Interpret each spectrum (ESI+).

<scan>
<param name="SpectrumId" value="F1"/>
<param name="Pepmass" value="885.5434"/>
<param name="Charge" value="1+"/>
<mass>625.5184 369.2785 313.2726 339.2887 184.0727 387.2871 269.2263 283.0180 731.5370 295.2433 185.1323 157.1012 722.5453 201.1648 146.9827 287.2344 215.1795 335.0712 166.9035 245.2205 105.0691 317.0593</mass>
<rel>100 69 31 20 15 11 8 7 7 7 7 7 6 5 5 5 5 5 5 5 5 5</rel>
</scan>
C47H82O13P+; most likely C47H81O13P as [M+H]+. No structure assigned. (p = 0.93). RT = 45.3 min.
Peaks:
  731.5370 C44H76O6P+
  369.2785 C25H37O2+
  339.2887 C21H39O3+
  313.2726 C19H37O3+
  269.2263 C20H29+
  215.1795 C16H23+
  185.1323 C14H17+
  184.0727 C9H12O4+•
  157.1012 C12H13+
  105.0691 C8H9+

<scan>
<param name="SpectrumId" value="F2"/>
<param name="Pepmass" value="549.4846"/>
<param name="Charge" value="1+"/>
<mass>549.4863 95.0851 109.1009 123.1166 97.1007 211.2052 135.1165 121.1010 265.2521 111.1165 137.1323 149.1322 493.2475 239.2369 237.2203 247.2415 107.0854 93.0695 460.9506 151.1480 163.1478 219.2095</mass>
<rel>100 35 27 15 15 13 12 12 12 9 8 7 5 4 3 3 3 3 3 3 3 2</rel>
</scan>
C35H65O4+; most likely C35H66O5 as [M+H-H2O]+. No structure assigned. Class: Glycerolipids. (p = 0.90). RT = 44.6 min.
Peaks:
  549.4863 precursor
  265.2521 C18H33O+
  247.2415 C18H31+
  239.2369 C16H31O+
  237.2203 C16H29O+
  219.2095 C16H27+
  211.2052 C14H27O+
  163.1478 C12H19+
  151.1480 C11H19+
  149.1322 C11H17+
  137.1323 C10H17+
  135.1165 C10H15+
  123.1166 C9H15+
  121.1010 C9H13+
  111.1165 C8H15+
  109.1009 C8H13+
  107.0854 C8H11+
  97.1007 C7H13+
  95.0851 C7H11+
  93.0695 C7H9+

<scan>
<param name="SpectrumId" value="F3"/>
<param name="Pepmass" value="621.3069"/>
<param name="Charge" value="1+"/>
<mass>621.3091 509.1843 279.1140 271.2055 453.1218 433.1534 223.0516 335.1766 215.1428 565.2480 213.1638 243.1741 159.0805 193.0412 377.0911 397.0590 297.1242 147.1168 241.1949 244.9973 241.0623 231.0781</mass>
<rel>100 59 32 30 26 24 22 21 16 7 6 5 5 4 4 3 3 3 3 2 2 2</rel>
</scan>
C33H51O7P2+; most likely C33H50O7P2 as [M+H]+. No structure assigned. (p = 0.96). RT = 39.0 min.
Possible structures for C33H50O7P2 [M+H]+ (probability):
  0.30 CC(C)(C)c1ccc(OP2OCC3(CO2)COP(=O)(Oc2ccc(C(C)(C)C)cc2C(C)(C)C)OC3)c(C(C)(C)C)c1
  0.04 CC(C)(C)c1ccc(OP2(=O)OCC3(CO2)COP(=O)(c2ccc(C(C)(C)C)cc2C(C)(C)C)OC3)c(C(C)(C)C)c1 (in silico)
  0.66 not listed
Peaks:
  621.3091 precursor
  565.2480 C29H43O7P2+
  509.1843 C25H35O7P2+
  453.1218 C21H27O7P2+
  433.1534 C19H31O7P2+
  397.0590 C17H19O7P2+
  377.0911 C15H23O7P2+
  335.1766 C19H28O3P+
  297.1242 C15H22O4P+
  279.1140 C15H20O3P+
  271.2055 C19H27O+
  243.1741 C17H23O+
  241.1949 C18H25+
  223.0516 C11H12O3P+
  215.1428 C15H19O+
  213.1638 C16H21+
  159.0805 C11H11O+
  147.1168 C11H15+

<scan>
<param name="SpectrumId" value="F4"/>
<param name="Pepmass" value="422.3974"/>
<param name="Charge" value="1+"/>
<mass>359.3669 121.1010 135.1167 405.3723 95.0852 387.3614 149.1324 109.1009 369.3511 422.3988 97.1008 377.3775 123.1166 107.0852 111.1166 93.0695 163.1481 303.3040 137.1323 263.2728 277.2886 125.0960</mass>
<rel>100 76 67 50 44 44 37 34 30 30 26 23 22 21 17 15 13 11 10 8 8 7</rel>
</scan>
Tentative composition C27H52NO2+. (p = 0.89). RT = 41.2 min.
Peaks:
  422.3988 precursor
  405.3723 C27H49O2+
  387.3614 C27H47O+
  377.3775 C26H49O+
  369.3511 C27H45+
  359.3669 C26H47+
  303.3040 C22H39+
  277.2886 C20H37+
  263.2728 C19H35+
  163.1481 C12H19+
  149.1324 C11H17+
  137.1323 C10H17+
  135.1167 C10H15+
  125.0960 C8H13O+
  123.1166 C9H15+
  121.1010 C9H13+
  111.1166 C8H15+
  109.1009 C8H13+
  107.0852 C8H11+
  97.1008 C7H13+
  95.0852 C7H11+
  93.0695 C7H9+

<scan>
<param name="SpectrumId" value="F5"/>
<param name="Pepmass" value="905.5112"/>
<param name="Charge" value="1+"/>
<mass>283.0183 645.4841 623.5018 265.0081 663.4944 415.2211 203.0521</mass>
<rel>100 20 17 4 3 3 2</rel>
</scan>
[M+Na]+ of PI 38:6, C47H79O13P. (p = 0.98). RT = 43.6 min.
Peaks:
  283.0183 C6H13NaO9P+
  265.0081 C6H11NaO8P+

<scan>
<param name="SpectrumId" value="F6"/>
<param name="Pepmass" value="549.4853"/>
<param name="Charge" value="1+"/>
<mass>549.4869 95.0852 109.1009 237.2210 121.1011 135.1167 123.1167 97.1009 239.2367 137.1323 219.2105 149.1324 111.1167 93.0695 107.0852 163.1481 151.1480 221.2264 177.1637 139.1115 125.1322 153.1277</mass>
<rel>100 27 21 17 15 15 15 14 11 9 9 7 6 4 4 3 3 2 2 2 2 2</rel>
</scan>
C35H65O4+; most likely C35H66O5 as [M+H-H2O]+. No structure assigned. (p = 0.92). RT = 43.3 min.
Peaks:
  549.4869 precursor
  239.2367 C16H31O+
  237.2210 C16H29O+
  221.2264 C16H29+
  219.2105 C16H27+
  177.1637 C13H21+
  163.1481 C12H19+
  153.1277 C10H17O+
  151.1480 C11H19+
  149.1324 C11H17+
  139.1115 C9H15O+
  137.1323 C10H17+
  135.1167 C10H15+
  125.1322 C9H17+
  123.1167 C9H15+
  121.1011 C9H13+
  111.1167 C8H15+
  109.1009 C8H13+
  107.0852 C8H11+
  97.1009 C7H13+
  95.0852 C7H11+
  93.0695 C7H9+

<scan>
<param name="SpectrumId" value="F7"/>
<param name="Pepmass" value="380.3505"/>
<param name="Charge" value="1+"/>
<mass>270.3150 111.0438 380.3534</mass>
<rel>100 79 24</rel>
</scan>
C24H46NO2+; most likely C24H45NO2 as [M+H]+. No structure assigned. (p = 0.92). RT = 39.4 min.
Possible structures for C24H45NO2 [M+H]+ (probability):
  0.23 CCCCCCCCCCCCCCCCCCNCc1ccc(CO)o1 (in silico)
  0.77 not listed
Peaks:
  380.3534 precursor
  270.3150 C18H40N+
  111.0438 C6H7O2+

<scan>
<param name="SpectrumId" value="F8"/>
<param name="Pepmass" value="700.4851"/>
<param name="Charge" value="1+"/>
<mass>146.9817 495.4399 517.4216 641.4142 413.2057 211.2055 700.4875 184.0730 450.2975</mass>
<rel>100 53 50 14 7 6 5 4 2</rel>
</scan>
C36H72NO8P, seen as [M+Na]+: PC 28:0. RT = 44.9 min.
Peaks:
  700.4875 precursor
  517.4216 C31H58NaO4+
  450.2975 C22H45NO6P+
  413.2057 C19H35NaO6P+
  211.2055 C14H27O+
  146.9817 C2H5NaO4P+

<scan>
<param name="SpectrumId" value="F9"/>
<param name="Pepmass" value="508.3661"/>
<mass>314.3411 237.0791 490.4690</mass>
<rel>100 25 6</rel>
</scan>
Not annotated. RT = 39.1 min

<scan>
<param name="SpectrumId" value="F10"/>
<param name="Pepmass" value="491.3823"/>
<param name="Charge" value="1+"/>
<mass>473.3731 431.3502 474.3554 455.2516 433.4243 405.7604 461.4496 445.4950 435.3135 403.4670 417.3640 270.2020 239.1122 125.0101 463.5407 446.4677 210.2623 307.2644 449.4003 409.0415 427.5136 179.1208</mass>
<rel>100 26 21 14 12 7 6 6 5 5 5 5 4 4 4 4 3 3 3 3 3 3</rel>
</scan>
Ion formula C29H51N2O4+; adduct and structure open. (p = 0.92). RT = 42.9 min.
Peaks:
  474.3554 C29H48NO4+
  473.3731 C29H49N2O3+
  431.3502 C28H47O3+

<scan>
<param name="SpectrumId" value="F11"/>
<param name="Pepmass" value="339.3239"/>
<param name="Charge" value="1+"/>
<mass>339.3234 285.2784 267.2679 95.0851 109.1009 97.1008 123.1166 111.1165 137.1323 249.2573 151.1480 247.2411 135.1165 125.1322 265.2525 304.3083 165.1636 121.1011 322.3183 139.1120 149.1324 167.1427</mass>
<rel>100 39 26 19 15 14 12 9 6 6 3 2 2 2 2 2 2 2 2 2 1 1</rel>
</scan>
Ion formula C22H43O2+; adduct and structure open. (p = 0.98). RT = 40.6 min.
Peaks:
  339.3234 precursor
  285.2784 C18H37O2+
  267.2679 C18H35O+
  265.2525 C18H33O+
  249.2573 C18H33+
  165.1636 C12H21+
  151.1480 C11H19+
  137.1323 C10H17+
  135.1165 C10H15+
  125.1322 C9H17+
  123.1166 C9H15+
  121.1011 C9H13+
  111.1165 C8H15+
  109.1009 C8H13+
  97.1008 C7H13+
  95.0851 C7H11+

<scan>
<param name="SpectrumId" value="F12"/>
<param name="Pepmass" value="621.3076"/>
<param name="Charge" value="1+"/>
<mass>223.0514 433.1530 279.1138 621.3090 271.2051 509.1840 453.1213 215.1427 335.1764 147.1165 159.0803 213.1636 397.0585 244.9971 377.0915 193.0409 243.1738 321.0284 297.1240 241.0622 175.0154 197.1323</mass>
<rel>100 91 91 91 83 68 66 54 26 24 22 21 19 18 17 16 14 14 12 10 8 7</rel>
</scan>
C33H51O7P2+; most likely C33H50O7P2 as [M+H]+. No structure assigned. (p = 0.96). RT = 41.2 min.
Possible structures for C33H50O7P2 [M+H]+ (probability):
  0.30 CC(C)(C)c1ccc(OP2OCC3(CO2)COP(=O)(Oc2ccc(C(C)(C)C)cc2C(C)(C)C)OC3)c(C(C)(C)C)c1
  0.04 CC(C)(C)c1ccc(OP2(=O)OCC3(CO2)COP(=O)(c2ccc(C(C)(C)C)cc2C(C)(C)C)OC3)c(C(C)(C)C)c1 (in silico)
  0.66 not listed
Peaks:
  621.3090 precursor
  509.1840 C25H35O7P2+
  453.1213 C21H27O7P2+
  433.1530 C19H31O7P2+
  397.0585 C17H19O7P2+
  377.0915 C15H23O7P2+
  335.1764 C19H28O3P+
  321.0284 C11H15O7P2+
  297.1240 C15H22O4P+
  279.1138 C15H20O3P+
  271.2051 C19H27O+
  244.9971 C5H11O7P2+
  243.1738 C17H23O+
  241.0622 C11H14O4P+
  223.0514 C11H12O3P+
  215.1427 C15H19O+
  213.1636 C16H21+
  197.1323 C15H17+
  175.0154 C6H8O4P+
  159.0803 C11H11O+
  147.1165 C11H15+

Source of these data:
Species: Homo sapiens
MS platform: LTQ Orbitrap Velos
Study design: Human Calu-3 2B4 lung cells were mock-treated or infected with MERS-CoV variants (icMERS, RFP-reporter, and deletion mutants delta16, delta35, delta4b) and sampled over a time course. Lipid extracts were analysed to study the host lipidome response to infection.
Sample metadata: material: Calu-3 2B4 cells; treatment: MERS-CoV delta16 mutant infection; time: 18 hours; method: lipidomics, positive mode
Project: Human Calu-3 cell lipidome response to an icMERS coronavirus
